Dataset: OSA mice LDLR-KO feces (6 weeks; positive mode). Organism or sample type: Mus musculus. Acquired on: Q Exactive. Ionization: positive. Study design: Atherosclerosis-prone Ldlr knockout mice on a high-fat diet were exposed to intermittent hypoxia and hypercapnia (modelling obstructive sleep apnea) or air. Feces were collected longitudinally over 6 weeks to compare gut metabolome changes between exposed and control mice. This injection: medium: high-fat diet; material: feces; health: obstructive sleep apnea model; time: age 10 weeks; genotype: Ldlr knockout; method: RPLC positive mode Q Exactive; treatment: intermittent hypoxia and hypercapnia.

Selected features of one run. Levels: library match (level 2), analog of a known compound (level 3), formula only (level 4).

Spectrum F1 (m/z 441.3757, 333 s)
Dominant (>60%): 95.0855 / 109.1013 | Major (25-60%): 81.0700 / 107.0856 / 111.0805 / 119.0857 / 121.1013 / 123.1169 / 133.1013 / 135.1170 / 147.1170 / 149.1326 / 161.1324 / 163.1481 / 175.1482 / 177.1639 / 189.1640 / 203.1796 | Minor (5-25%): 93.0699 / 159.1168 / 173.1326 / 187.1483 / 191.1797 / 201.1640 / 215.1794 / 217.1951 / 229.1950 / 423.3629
Ion formula C30H49O2+; adduct and structure open. (p = 1.00).
Fragment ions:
  81.0700 C6H9+
  93.0699 C7H9+
  95.0855 C7H11+
  107.0856 C8H11+
  109.1013 C8H13+
  111.0805 C7H11O+
  119.0857 C9H11+
  123.1169 C9H15+
  133.1013 C10H13+
  135.1170 C10H15+
  147.1170 C11H15+
  149.1326 C11H17+
  159.1168 C12H15+
  161.1324 C12H17+
  163.1481 C12H19+
  173.1326 C13H17+
  175.1482 C13H19+
  177.1639 C13H21+
  187.1483 C14H19+
  189.1640 C14H21+
  191.1797 C14H23+
  201.1640 C15H21+
  203.1796 C15H23+
  215.1794 C16H23+
  217.1951 C16H25+
  229.1950 C17H25+
  423.3629 C30H47O+ (H2O lost)

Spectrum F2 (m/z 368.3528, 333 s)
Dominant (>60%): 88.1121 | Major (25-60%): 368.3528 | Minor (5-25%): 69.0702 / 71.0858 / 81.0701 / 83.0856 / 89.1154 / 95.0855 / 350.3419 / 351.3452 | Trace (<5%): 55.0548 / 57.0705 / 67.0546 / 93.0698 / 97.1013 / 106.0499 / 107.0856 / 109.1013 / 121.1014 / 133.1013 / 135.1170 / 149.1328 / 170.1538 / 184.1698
Ion C23H46NO2+, likely [M+H]+ of C23H45NO2; structure open. (p = 0.90).
Fragment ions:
  69.0702 C5H9+
  71.0858 C5H11+
  81.0701 C6H9+
  83.0856 C6H11+
  88.1121 C5H14N+
  95.0855 C7H11+
  109.1013 C8H13+
  350.3419 C23H44NO+ (H2O lost)
  368.3528 precursor

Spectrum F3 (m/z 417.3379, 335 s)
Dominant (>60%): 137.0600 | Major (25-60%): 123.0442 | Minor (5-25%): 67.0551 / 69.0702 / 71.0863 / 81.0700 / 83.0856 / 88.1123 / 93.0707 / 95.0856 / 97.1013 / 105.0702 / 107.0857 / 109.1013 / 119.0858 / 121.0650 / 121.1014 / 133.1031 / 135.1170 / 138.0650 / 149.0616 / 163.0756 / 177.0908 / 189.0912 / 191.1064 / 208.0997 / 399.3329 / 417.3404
Level 3: related to the [M+H]+ ion of Vitamin D3, C=C1CCC(O)CC1=CC=C1CCCC2(C)C1CCC2C(C)CCCC(C)C, with +O2 (+31.9898 Da). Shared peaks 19, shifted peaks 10. So [M+H]+ of C27H44O3. Treat the relationship as a lead only.
Fragment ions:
  67.0551 C5H7+
  69.0702 C5H9+
  71.0863 C5H11+
  81.0700 C6H9+
  83.0856 C6H11+
  93.0707 C7H9+
  95.0856 C7H11+
  97.1013 C7H13+
  105.0702 C8H9+
  107.0857 C8H11+
  109.1013 C8H13+
  119.0858 C9H11+
  123.0442 C7H7O2+
  135.1170 C10H15+
  137.0600 C8H9O2+
  163.0756 C10H11O2+
  177.0908 C11H13O2+
  189.0912 C12H13O2+
  191.1064 C12H15O2+
  417.3404 precursor

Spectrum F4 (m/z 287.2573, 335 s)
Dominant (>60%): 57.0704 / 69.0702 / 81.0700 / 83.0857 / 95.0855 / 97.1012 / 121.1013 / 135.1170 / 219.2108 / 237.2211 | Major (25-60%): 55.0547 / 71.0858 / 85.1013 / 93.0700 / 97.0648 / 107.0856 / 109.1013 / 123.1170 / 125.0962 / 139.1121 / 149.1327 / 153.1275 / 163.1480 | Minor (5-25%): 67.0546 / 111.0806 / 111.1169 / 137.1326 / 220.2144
Level 3: related to the [M+H]+ ion of 16-hydroxypalmitic acid, O=C(O)CCCCCCCCCCCCCCCO, with +CH2 (+14.0157 Da). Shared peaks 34, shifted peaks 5. That gives C17H34O3 ([M+H]+). Reads as one more CH2 (methylated form or homolog).
Fragment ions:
  55.0547 C4H7+
  57.0704 C4H9+
  67.0546 C5H7+
  69.0702 C5H9+
  71.0858 C5H11+
  81.0700 C6H9+
  83.0857 C6H11+
  85.1013 C6H13+
  93.0700 C7H9+
  95.0855 C7H11+
  97.0648 C6H9O+
  97.1012 C7H13+
  107.0856 C8H11+
  109.1013 C8H13+
  111.0806 C7H11O+
  111.1169 C8H15+
  123.1170 C9H15+
  125.0962 C8H13O+
  135.1170 C10H15+
  137.1326 C10H17+
  139.1121 C9H15O+
  149.1327 C11H17+
  153.1275 C10H17O+
  219.2108 C16H27+ (CH8O3 lost)
  237.2211 C16H29O+ (CH6O2 lost)

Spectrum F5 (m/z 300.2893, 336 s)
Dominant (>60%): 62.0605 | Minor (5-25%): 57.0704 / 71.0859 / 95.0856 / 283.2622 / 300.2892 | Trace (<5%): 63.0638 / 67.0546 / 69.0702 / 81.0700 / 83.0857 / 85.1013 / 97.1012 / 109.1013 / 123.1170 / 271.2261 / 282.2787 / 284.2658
[M+H]+ of Palmitoylethanolamide (C18H37NO2); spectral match. CCCCCCCCCCCCCCCC(=O)NCCO Shorthand NAE 16:0. The spectrum does not place double bonds or branches.
Fragment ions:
  57.0704 C4H9+
  62.0605 C2H8NO+
  67.0546 C5H7+
  69.0702 C5H9+
  71.0859 C5H11+
  81.0700 C6H9+
  83.0857 C6H11+
  85.1013 C6H13+
  95.0856 C7H11+
  97.1012 C7H13+
  109.1013 C8H13+
  123.1170 C9H15+
  282.2787 C18H36NO+ (H2O lost)
  283.2622 C18H35O2+ (NH3 lost)
  300.2892 precursor

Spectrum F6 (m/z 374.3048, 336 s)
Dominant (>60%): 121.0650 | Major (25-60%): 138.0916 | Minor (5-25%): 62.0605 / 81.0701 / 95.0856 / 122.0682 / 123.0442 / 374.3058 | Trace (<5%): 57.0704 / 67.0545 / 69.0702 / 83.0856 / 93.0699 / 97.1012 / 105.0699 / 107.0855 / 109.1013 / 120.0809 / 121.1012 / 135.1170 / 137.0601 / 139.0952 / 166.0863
Ion formula C24H40NO2+; adduct and structure open. (p = 1.00).
Fragment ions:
  62.0605 C2H8NO+
  67.0545 C5H7+
  69.0702 C5H9+
  81.0701 C6H9+
  83.0856 C6H11+
  93.0699 C7H9+
  95.0856 C7H11+
  120.0809 C8H10N+
  121.0650 C8H9O+
  123.0442 C7H7O2+
  138.0916 C8H12NO+
  374.3058 precursor

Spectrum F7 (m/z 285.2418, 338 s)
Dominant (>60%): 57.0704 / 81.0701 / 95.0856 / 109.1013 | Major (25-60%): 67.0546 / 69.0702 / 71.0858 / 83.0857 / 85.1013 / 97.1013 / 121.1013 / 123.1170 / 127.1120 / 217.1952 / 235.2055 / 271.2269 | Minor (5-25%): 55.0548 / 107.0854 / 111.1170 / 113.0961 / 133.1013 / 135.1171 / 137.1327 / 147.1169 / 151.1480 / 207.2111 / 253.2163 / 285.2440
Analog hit: Methyl 12-hydroxyoctadecanoate | CCCCCCC(O)CCCCCCCCCCC(=O)OC | [M+H]+ | delta -30.0470 | -C2H6. (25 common, 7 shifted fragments) Ion C17H33O3+, neutral C17H32O3. The formula is firmer than the structure.
Fragment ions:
  55.0548 C4H7+
  57.0704 C4H9+
  67.0546 C5H7+
  69.0702 C5H9+
  71.0858 C5H11+
  81.0701 C6H9+
  83.0857 C6H11+
  85.1013 C6H13+
  95.0856 C7H11+
  97.1013 C7H13+
  107.0854 C8H11+
  109.1013 C8H13+
  111.1170 C8H15+
  123.1170 C9H15+
  133.1013 C10H13+
  135.1171 C10H15+
  137.1327 C10H17+
  147.1169 C11H15+
  151.1480 C11H19+
  217.1952 C16H25+ (CH8O3 lost)
  235.2055 C16H27O+ (CH6O2 lost)
  285.2440 precursor

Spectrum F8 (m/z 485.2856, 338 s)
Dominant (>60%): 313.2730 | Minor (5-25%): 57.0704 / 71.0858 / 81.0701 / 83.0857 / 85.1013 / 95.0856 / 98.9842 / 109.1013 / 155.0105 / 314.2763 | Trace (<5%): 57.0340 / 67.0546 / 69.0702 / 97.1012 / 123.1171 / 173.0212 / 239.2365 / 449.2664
C22H45O9P, [M+H]+: LPG 16:0 or an isomer (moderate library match). Branching and the place of the chain on the backbone are not determined.
Fragment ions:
  109.1013 C8H13+
  155.0105 C3H8O5P+
  173.0212 C3H10O6P+
  239.2365 C16H31O+
  313.2730 C19H37O3+
  449.2664 C22H42O7P+ (2 H2O lost)

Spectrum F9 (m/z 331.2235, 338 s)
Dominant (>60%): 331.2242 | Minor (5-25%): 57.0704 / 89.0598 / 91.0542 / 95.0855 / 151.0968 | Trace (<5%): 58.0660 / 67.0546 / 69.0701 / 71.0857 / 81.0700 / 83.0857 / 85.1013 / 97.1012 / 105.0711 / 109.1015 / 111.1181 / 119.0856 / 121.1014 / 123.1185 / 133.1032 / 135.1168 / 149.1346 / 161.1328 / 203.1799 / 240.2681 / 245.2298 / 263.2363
Ion formula C19H32NaO3+; adduct and structure open. This ion alone may not settle the call. (p = 0.93).
Fragment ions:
  57.0704 C4H9+
  67.0546 C5H7+
  69.0701 C5H9+
  71.0857 C5H11+
  81.0700 C6H9+
  83.0857 C6H11+
  85.1013 C6H13+
  91.0542 C7H7+
  95.0855 C7H11+
  97.1012 C7H13+
  105.0711 C8H9+
  109.1015 C8H13+
  111.1181 C8H15+
  119.0856 C9H11+
  135.1168 C10H15+
  161.1328 C12H17+
  203.1799 C15H23+
  331.2242 precursor

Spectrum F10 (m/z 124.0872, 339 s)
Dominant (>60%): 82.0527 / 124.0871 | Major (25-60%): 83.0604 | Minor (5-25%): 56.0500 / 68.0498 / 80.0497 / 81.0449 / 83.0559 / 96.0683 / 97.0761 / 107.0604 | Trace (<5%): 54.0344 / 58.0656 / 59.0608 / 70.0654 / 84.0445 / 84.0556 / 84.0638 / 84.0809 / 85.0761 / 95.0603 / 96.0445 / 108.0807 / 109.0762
Ion formula C6H10N3+; adduct and structure open. (p = 1.00).
Fragment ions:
  54.0344 C3H4N+ (C3H6N2 lost)
  56.0500 C3H6N+ (C3H4N2 lost)
  59.0608 C2H7N2+ (C4H3N lost)
  68.0498 C4H6N+ (C2H4N2 lost)
  70.0654 C4H8N+ (C2H2N2 lost)
  80.0497 C5H6N+ (CH4N2 lost)
  81.0449 C4H5N2+ (C2H5N lost)
  83.0604 C4H7N2+ (C2H3N lost)
  85.0761 C4H9N2+ (C2HN lost)
  95.0603 C5H7N2+ (CH3N lost)
  97.0761 C5H9N2+ (HCN lost)
  107.0604 C6H7N2+ (NH3 lost)
  124.0871 precursor

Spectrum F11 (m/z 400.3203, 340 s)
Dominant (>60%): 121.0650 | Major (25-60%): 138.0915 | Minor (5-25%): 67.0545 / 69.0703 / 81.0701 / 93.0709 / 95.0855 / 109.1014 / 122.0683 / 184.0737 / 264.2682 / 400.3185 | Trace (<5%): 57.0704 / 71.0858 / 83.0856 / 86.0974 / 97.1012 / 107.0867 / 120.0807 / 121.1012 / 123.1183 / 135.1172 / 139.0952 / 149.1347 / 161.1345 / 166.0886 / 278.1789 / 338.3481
[M+H]+ of C26H41NO2. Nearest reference: FA 18:2 amide of tyramine; the fit is partial.
Fragment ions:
  57.0704 C4H9+
  67.0545 C5H7+
  69.0703 C5H9+
  71.0858 C5H11+
  81.0701 C6H9+
  83.0856 C6H11+
  86.0974 C5H12N+
  93.0709 C7H9+
  95.0855 C7H11+
  97.1012 C7H13+
  107.0867 C8H11+
  109.1014 C8H13+
  121.0650 C8H9O+
  135.1172 C10H15+
  138.0915 C8H12NO+
  264.2682 C18H34N+
  400.3185 precursor

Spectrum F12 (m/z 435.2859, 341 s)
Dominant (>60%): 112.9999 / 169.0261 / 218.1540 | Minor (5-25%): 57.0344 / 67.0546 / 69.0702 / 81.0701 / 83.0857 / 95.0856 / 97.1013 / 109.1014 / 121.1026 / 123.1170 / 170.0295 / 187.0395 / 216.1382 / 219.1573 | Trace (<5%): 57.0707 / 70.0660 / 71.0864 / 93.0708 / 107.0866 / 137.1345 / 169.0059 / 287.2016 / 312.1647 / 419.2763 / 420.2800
Ion C22H44O6P+, likely [M+H]+ of C22H43O6P; structure open. (p = 0.93).
Fragment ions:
  57.0344 C3H5O+
  57.0707 C4H9+
  67.0546 C5H7+
  69.0702 C5H9+
  81.0701 C6H9+
  83.0857 C6H11+
  95.0856 C7H11+
  97.1013 C7H13+
  109.1014 C8H13+
  112.9999 CH6O4P+
  123.1170 C9H15+
  169.0261 C4H10O5P+
Chance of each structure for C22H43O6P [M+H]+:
  CCCCCCCCC=CCCCCCCC=COCC(O)COP(=O)(O)OC (in silico), p=0.15
  other, p=0.85

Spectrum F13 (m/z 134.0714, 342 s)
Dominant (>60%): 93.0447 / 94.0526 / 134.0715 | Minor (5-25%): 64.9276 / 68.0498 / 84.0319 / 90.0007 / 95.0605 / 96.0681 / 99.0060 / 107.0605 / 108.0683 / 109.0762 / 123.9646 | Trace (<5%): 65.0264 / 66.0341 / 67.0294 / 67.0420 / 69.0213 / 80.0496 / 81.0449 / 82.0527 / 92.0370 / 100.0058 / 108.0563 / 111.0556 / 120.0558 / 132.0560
Ion formula C7H8N3+; adduct and structure open. (p = 1.00).
Fragment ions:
  68.0498 C4H6N+ (C3H2N2 lost)
  93.0447 C5H5N2+ (C2H3N lost)
  94.0526 C5H6N2+•
  95.0605 C5H7N2+ (C2HN lost)
  107.0605 C6H7N2+ (HCN lost)
  108.0683 C6H8N2+•
  134.0715 precursor

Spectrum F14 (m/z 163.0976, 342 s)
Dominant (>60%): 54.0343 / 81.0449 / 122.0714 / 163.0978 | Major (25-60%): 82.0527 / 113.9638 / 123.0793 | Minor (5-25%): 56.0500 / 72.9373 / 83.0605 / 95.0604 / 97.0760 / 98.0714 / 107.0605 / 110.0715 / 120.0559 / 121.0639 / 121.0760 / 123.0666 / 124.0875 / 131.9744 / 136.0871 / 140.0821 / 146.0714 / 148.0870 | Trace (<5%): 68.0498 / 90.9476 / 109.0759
Ion formula C8H11N4+; adduct and structure open. (p = 1.00).
Fragment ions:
  54.0343 C3H4N+
  56.0500 C3H6N+
  68.0498 C4H6N+ (C4H5N3 lost)
  81.0449 C4H5N2+ (C4H6N2 lost)
  83.0605 C4H7N2+ (C4H4N2 lost)
  95.0604 C5H7N2+ (C3H4N2 lost)
  97.0760 C5H9N2+ (C3H2N2 lost)
  98.0714 C4H8N3+ (C4H3N lost)
  107.0605 C6H7N2+ (C2H4N2 lost)
  109.0759 C6H9N2+ (C2H2N2 lost)
  110.0715 C5H8N3+ (C3H3N lost)
  120.0559 C6H6N3+ (C2H5N lost)
  121.0639 C6H7N3+•
  121.0760 C7H9N2+ (CH2N2 lost)
  122.0714 C6H8N3+ (C2H3N lost)
  123.0666 C5H7N4+ (C3H4 lost)
  123.0793 C6H9N3+•
  124.0875 C6H10N3+ (C2HN lost)
  136.0871 C7H10N3+ (HCN lost)
  146.0714 C8H8N3+ (NH3 lost)
  163.0978 precursor

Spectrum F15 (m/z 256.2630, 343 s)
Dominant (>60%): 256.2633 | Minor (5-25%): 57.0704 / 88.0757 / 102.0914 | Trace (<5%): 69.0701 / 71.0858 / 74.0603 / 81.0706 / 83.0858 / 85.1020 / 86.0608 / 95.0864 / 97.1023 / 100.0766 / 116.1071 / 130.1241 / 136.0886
C16H33NO, seen as [M+H]+. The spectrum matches Palmitamide, CCCCCCCCCCCCCCCC(N)=O (MSI level 2). In shorthand, FA 16:0 amide. Chain, branch and double-bond positions are not determined.
Fragment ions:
  57.0704 C4H9+
  69.0701 C5H9+
  71.0858 C5H11+
  74.0603 C3H8NO+
  81.0706 C6H9+
  83.0858 C6H11+
  85.1020 C6H13+
  86.0608 C4H8NO+
  88.0757 C4H10NO+
  95.0864 C7H11+
  97.1023 C7H13+
  100.0766 C5H10NO+
  102.0914 C5H12NO+
  116.1071 C6H14NO+
  130.1241 C7H16NO+
  256.2633 precursor

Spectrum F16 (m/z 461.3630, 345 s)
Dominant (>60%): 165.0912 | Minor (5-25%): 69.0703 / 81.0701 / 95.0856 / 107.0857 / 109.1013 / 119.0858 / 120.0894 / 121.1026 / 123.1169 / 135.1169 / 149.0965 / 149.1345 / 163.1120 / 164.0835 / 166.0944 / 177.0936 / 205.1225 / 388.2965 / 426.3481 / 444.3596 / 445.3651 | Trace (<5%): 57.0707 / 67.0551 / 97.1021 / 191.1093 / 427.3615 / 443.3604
Ion C29H49O4+, likely [M+H]+ of C29H48O4; structure open. (p = 0.92).
Fragment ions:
  57.0707 C4H9+
  69.0703 C5H9+
  81.0701 C6H9+
  95.0856 C7H11+
  107.0857 C8H11+
  109.1013 C8H13+
  119.0858 C9H11+
  123.1169 C9H15+
  135.1169 C10H15+
  149.0965 C10H13O+
  163.1120 C11H15O+
  164.0835 C10H12O2+•
  165.0912 C10H13O2+
  205.1225 C13H17O2+
  426.3481 C29H46O2+•
  444.3596 C29H48O3+•
Chance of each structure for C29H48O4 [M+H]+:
  13'-carboxy-alpha-tocopherol, Cc1c(C)c2c(c(C)c1O)CCC(C)(CCCC(C)CCCC(C)CCCC(C)C(=O)O)O2, p=0.43
  other, p=0.57

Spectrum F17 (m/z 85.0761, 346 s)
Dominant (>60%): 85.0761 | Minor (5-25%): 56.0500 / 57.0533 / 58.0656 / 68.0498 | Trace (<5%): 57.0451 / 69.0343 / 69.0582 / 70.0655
Ion formula C4H9N2+; adduct and structure open. (p = 0.92).
Fragment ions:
  56.0500 C3H6N+ (CH3N lost)
  57.0451 C2H5N2+ (C2H4 lost)
  58.0656 C3H8N+ (HCN lost)
  68.0498 C4H6N+ (NH3 lost)
  85.0761 precursor

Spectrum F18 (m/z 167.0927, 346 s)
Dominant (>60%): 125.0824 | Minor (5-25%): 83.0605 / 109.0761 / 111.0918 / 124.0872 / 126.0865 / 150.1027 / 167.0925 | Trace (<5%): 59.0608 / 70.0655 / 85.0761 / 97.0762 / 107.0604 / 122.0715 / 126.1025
Ion C7H11N4O+, likely [M+H]+ of C7H10N4O; structure open. (p = 0.95).
Fragment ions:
  83.0605 C4H7N2+ (C3H4N2O lost)
  109.0761 C6H9N2+ (CH2N2O lost)
  111.0918 C6H11N2+ (CN2O lost)
  124.0872 C6H10N3+ (HNCO lost)
  125.0824 C5H9N4+ (C2H2O lost)
  167.0925 precursor
Chance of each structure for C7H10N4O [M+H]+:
  CC(=O)Nc1nc(C)nc(C)n1 (in silico), p=0.06
  CC(=O)Nc1nnc(C)c(C)n1 (in silico), p=0.05
  N-[6-(methylamino)pyrimidin-4-yl]acetamide, CNc1cc(NC(C)=O)ncn1, p=0.04
  other, p=0.85

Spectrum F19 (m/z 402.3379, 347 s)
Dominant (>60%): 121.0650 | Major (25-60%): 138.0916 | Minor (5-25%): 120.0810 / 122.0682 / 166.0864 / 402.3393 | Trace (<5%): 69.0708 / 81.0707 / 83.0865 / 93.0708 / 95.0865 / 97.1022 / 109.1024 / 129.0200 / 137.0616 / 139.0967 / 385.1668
Ion C26H44NO2+, likely [M+H]+ of C26H43NO2; structure open. Class: Phenols. (p = 0.90).
Fragment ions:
  69.0708 C5H9+
  81.0707 C6H9+
  95.0865 C7H11+
  120.0810 C8H10N+
  121.0650 C8H9O+
  138.0916 C8H12NO+
  166.0864 C9H12NO2+
  402.3393 precursor

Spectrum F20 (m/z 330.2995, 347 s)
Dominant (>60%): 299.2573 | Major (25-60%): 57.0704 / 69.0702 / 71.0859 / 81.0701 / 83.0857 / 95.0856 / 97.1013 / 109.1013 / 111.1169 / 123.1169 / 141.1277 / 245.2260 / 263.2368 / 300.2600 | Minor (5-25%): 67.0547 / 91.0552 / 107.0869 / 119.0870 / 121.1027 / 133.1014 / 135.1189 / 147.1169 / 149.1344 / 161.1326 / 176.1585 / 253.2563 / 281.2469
Ion C19H40NO3+, likely [M+NH4]+ of C19H36O3; structure open. (p = 0.88).
Fragment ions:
  57.0704 C4H9+
  67.0547 C5H7+
  69.0702 C5H9+
  71.0859 C5H11+
  81.0701 C6H9+
  83.0857 C6H11+
  91.0552 C7H7+
  95.0856 C7H11+
  97.1013 C7H13+
  107.0869 C8H11+
  109.1013 C8H13+
  111.1169 C8H15+
  123.1169 C9H15+
  133.1014 C10H13+
  141.1277 C9H17O+
  147.1169 C11H15+
  161.1326 C12H17+
  245.2260 C18H29+ (CH11NO3 lost)
  263.2368 C18H31O+ (CH9NO2 lost)
  281.2469 C18H33O2+ (CH7NO lost)
  299.2573 C18H35O3+ (CH5N lost)

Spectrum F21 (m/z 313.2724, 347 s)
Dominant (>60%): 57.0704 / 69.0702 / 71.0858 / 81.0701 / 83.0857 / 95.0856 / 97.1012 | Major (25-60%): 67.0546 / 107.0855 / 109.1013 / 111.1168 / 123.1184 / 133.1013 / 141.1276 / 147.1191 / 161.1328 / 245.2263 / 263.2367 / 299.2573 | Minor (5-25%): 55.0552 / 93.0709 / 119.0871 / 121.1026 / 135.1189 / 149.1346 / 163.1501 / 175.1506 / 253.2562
Ion formula C19H37O3+; adduct and structure open. Class: Fatty Acyls. (p = 1.00).
Fragment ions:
  55.0552 C4H7+
  57.0704 C4H9+
  67.0546 C5H7+
  69.0702 C5H9+
  71.0858 C5H11+
  81.0701 C6H9+
  83.0857 C6H11+
  93.0709 C7H9+
  95.0856 C7H11+
  97.1012 C7H13+
  107.0855 C8H11+
  109.1013 C8H13+
  111.1168 C8H15+
  133.1013 C10H13+
  141.1276 C9H17O+
  161.1328 C12H17+
  245.2263 C18H29+ (CH8O3 lost)
  263.2367 C18H31O+ (CH6O2 lost)
  299.2573 C18H35O3+ (CH2 lost)

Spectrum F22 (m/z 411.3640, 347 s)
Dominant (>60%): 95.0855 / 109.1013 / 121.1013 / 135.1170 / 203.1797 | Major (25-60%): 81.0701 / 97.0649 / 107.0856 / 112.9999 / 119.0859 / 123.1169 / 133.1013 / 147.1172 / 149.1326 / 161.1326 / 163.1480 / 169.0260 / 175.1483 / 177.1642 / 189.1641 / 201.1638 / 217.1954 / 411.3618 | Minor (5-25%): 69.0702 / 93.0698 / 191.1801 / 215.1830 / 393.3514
Ion formula C29H47O+; adduct and structure open. (p = 1.00).
Fragment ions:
  69.0702 C5H9+
  81.0701 C6H9+
  93.0698 C7H9+
  95.0855 C7H11+
  97.0649 C6H9O+
  107.0856 C8H11+
  109.1013 C8H13+
  119.0859 C9H11+
  123.1169 C9H15+
  133.1013 C10H13+
  135.1170 C10H15+
  147.1172 C11H15+
  149.1326 C11H17+
  161.1326 C12H17+
  163.1480 C12H19+
  175.1483 C13H19+
  177.1642 C13H21+
  189.1641 C14H21+
  191.1801 C14H23+
  201.1638 C15H21+
  203.1797 C15H23+
  217.1954 C16H25+
  393.3514 C29H45+ (H2O lost)
  411.3618 precursor
